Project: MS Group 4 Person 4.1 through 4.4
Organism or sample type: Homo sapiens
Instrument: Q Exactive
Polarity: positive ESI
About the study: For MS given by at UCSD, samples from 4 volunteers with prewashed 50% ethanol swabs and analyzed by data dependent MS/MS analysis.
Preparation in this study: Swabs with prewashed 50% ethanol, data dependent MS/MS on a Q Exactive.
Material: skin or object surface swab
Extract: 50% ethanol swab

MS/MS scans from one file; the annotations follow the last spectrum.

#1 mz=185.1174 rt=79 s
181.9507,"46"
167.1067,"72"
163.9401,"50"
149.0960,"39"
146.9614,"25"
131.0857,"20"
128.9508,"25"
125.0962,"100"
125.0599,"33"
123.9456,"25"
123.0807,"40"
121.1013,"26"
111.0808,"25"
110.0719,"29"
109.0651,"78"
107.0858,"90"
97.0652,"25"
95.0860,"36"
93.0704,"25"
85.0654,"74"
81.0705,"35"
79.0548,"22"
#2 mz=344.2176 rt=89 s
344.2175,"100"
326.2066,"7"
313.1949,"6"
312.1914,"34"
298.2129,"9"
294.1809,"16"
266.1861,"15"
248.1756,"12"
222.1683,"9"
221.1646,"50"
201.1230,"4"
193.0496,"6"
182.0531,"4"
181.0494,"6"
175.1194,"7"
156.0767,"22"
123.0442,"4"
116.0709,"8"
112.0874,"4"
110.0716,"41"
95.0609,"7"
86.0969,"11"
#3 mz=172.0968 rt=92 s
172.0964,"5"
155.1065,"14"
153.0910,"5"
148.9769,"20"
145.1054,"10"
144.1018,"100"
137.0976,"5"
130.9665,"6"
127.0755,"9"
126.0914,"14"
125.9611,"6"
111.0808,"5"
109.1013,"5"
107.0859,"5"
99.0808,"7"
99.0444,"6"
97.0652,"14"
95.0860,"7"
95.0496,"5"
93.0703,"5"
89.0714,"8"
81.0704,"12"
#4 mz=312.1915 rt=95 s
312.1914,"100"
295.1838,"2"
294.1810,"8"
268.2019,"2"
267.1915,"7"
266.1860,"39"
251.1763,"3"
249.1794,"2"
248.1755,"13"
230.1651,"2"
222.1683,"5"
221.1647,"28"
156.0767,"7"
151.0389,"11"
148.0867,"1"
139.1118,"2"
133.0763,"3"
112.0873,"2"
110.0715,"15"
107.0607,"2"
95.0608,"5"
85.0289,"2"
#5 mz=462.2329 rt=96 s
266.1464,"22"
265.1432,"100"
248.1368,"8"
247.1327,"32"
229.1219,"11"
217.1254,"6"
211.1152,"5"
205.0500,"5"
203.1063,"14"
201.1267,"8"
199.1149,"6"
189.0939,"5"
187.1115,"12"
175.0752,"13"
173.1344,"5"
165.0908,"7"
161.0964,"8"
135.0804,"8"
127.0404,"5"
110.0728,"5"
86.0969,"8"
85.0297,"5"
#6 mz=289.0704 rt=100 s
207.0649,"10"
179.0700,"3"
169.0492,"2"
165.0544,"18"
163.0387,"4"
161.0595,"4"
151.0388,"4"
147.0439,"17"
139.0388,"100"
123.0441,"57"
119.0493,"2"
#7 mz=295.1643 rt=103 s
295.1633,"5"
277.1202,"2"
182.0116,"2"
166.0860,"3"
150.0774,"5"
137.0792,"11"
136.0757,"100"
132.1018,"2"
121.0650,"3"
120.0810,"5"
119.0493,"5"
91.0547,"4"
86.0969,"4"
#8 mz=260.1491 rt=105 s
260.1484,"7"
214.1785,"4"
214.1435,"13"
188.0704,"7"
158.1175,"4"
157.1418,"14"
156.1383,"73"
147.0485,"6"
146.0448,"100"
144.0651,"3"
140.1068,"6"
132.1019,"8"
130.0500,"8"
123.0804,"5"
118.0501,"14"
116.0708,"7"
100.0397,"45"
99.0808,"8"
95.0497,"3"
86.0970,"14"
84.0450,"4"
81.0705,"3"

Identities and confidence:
1 (185.1174): Composition C10H17O3+; not identified further.
Peak assignments: m/z 167.1067 C10H15O2+ (H2O lost); m/z 149.0960 C10H13O+ (2 H2O lost); m/z 131.0857 C10H11+ (3 H2O lost); m/z 125.0962 C8H13O+ (C2H4O2 lost); m/z 125.0599 C7H9O2+ (C3H8O lost); m/z 123.0807 C8H11O+ (C2H6O2 lost); m/z 121.1013 C9H13+ (CH2O2 + H2O lost); m/z 111.0808 C7H11O+ (C3H6O2 lost); m/z 109.0651 C7H9O+ (C3H8O2 lost); m/z 107.0858 C8H11+ (C2H6O3 lost); m/z 97.0652 C6H9O+ (C4H8O2 lost); m/z 95.0860 C7H11+ (C3H6O3 lost); m/z 93.0704 C7H9+ (C3H8O3 lost); m/z 85.0654 C5H9O+; m/z 81.0705 C6H9+; m/z 79.0548 C6H7+
2 (344.2176): Ion C16H30N3O5+; neutral C16H29N3O5, RDBE 4; structure open.
Peak assignments: m/z 344.2175 precursor; m/z 326.2066 C16H28N3O4+ (H2O lost); m/z 312.1914 C15H26N3O4+ (CH4O lost); m/z 298.2129 C15H28N3O3+ (CH2O2 lost); m/z 294.1809 C15H24N3O3+ (CH6O2 lost); m/z 266.1861 C14H24N3O2+ (C2H6O3 lost); m/z 248.1756 C14H22N3O+ (C2H8O4 lost); m/z 221.1646 C13H21N2O+; m/z 201.1230 C9H17N2O3+; m/z 181.0494 C9H9O4+; m/z 156.0767 C6H10N3O2+; m/z 123.0442 C7H7O2+; m/z 116.0709 C5H10NO2+; m/z 112.0874 C5H10N3+; m/z 110.0716 C5H8N3+; m/z 95.0609 C5H7N2+; m/z 86.0969 C5H12N+
3 (172.0968): Composition C8H14NO3+; not identified further.
Peak assignments: m/z 172.0964 precursor; m/z 144.1018 C7H14NO2+ (CO lost); m/z 127.0755 C7H11O2+ (CH3NO lost); m/z 126.0914 C7H12NO+ (CH2O2 lost); m/z 111.0808 C7H11O+ (CH3NO2 lost); m/z 99.0808 C6H11O+ (C2H3NO2 lost); m/z 99.0444 C5H7O2+ (C3H7NO lost); m/z 97.0652 C6H9O+ (C2H5NO2 lost); m/z 95.0860 C7H11+ (CH3NO3 lost); m/z 95.0496 C6H7O+ (C2H7NO2 lost); m/z 93.0703 C7H9+ (CH5NO3 lost); m/z 81.0704 C6H9+ (C2H5NO3 lost)
4 (312.1915): Composition C15H26N3O4+; not identified further. Class: Carboxylic acids and derivatives.
Peak assignments: m/z 312.1914 precursor; m/z 294.1810 C15H24N3O3+ (H2O lost); m/z 268.2019 C14H26N3O2+ (CO2 lost); m/z 266.1860 C14H24N3O2+ (CH2O2 lost); m/z 251.1763 C14H23N2O2+ (CH3NO2 lost); m/z 248.1755 C14H22N3O+ (CH2O2 + H2O lost); m/z 230.1651 C14H20N3+ (CH6O4 lost); m/z 221.1647 C13H21N2O+ (C2H5NO3 lost); m/z 156.0767 C6H10N3O2+; m/z 151.0389 C8H7O3+; m/z 139.1118 C9H15O+; m/z 133.0763 C8H9N2+; m/z 110.0715 C5H8N3+; m/z 107.0607 C6H7N2+; m/z 95.0608 C5H7N2+; m/z 85.0289 C4H5O2+
5 (462.2329): Likely formula C21H32O10 ([M+NH4]+, ion C21H36NO10+). Class: Prenol lipids.
Peak assignments: m/z 265.1432 C15H21O4+; m/z 247.1327 C15H19O3+; m/z 229.1219 C15H17O2+; m/z 205.0500 C11H9O4+; m/z 203.1063 C13H15O2+; m/z 201.1267 C14H17O+; m/z 187.1115 C13H15O+; m/z 175.0752 C11H11O2+; m/z 165.0908 C10H13O2+; m/z 161.0964 C11H13O+; m/z 135.0804 C9H11O+
Chance of each structure for C21H32O10 [M+NH4]+: dihydrophaseic acid 4-O-glucoside, CC(C=CC1(O)C2(C)COC1(C)CC(OC1OC(CO)C(O)C(O)C1O)C2)=CC(=O)O: 0.27; CC1C2(OC3OC(CO)C(O)C(O)C3O)CC34CC(=O)OC3(CC(O)C4C)C1(C)CO2: 0.05; not listed: 0.68
6 (289.0704): Composition C15H13O6+; not identified further. Class: Flavonoids.
Peak assignments: m/z 207.0649 C11H11O4+ (C4H2O2 lost); m/z 165.0544 C9H9O3+; m/z 161.0595 C10H9O2+; m/z 147.0439 C9H7O2+; m/z 139.0388 C7H7O3+; m/z 123.0441 C7H7O2+
7 (295.1643): [M+H]+ of C15H22N2O4: H-Tyr-Leu-OH, CC(C)CC(NC(=O)C(N)Cc1ccc(O)cc1)C(=O)O, or an isomer much like it. Class: Carboxylic acids and derivatives.
Peak assignments: m/z 295.1633 precursor; m/z 136.0757 C8H10NO+; m/z 120.0810 C8H10N+; m/z 119.0493 C8H7O+; m/z 91.0547 C7H7+; m/z 86.0969 C5H12N+
Chance of each structure for C15H22N2O4 [M+H]+: H-Tyr-Leu-OH, CC(C)CC(NC(=O)C(N)Cc1ccc(O)cc1)C(=O)O: 0.40; H-Tyr-Ile-OH, CCC(C)C(NC(=O)C(N)Cc1ccc(O)cc1)C(=O)O: 0.09; not listed: 0.51
8 (260.1491): Likely formula C12H21NO5 ([M+H]+, ion C12H22NO5+). Class: Carboxylic acids and derivatives.
Peak assignments: m/z 260.1484 precursor; m/z 214.1435 C11H20NO3+ (CH2O2 lost); m/z 156.1383 C9H18NO+; m/z 146.0448 C5H8NO4+; m/z 140.1068 C8H14NO+; m/z 132.1019 C6H14NO2+; m/z 130.0500 C5H8NO3+; m/z 123.0804 C8H11O+; m/z 118.0501 C4H8NO3+; m/z 116.0708 C5H10NO2+; m/z 100.0397 C4H6NO2+; m/z 99.0808 C6H11O+; m/z 86.0970 C5H12N+
